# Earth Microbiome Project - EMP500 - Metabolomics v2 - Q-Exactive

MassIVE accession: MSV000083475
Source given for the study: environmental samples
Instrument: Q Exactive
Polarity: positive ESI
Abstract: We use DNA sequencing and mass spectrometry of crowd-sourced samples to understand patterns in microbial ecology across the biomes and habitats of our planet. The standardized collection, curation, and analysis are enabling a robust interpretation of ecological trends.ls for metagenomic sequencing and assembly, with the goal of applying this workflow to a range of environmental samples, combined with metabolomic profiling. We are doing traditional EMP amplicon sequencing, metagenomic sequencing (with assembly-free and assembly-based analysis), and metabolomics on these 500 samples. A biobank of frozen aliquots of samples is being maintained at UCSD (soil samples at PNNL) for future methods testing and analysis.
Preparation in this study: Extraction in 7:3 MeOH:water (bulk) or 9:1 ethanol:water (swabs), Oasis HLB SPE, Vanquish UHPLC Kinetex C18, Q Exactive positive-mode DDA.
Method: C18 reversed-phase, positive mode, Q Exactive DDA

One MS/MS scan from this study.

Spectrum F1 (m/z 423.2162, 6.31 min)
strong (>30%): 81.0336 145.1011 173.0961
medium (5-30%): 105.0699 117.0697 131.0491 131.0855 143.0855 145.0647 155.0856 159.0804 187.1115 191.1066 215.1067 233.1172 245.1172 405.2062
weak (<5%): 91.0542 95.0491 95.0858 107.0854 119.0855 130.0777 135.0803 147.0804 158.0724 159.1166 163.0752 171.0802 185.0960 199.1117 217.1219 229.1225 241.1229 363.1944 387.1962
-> Ion C26H31O5+, likely [M+H]+ of C26H30O5; structure open. Likely class: Prenol lipids. (p = 0.85).
Peak assignments: m/z 405.2062 C26H29O4+ (H2O lost); m/z 387.1962 C26H27O3+ (2 H2O lost); m/z 245.1172 C15H17O3+; m/z 233.1172 C14H17O3+; m/z 215.1067 C14H15O2+; m/z 191.1066 C12H15O2+; m/z 187.1115 C13H15O+; m/z 173.0961 C12H13O+; m/z 159.0804 C11H11O+; m/z 155.0856 C12H11+; m/z 147.0804 C10H11O+; m/z 145.1011 C11H13+; m/z 145.0647 C10H9O+; m/z 143.0855 C11H11+; m/z 135.0803 C9H11O+; m/z 131.0855 C10H11+; m/z 131.0491 C9H7O+; m/z 117.0697 C9H9+; m/z 105.0699 C8H9+; m/z 81.0336 C5H5O+
Chance of each structure for C26H30O5 [M+H]+: Cedrelone, CC1(C)C(=O)C=CC2(C)C1=C(O)C(=O)C1(C)C2CCC2(C)C(c3ccoc3)CC3OC321: 44%; something else: 56%
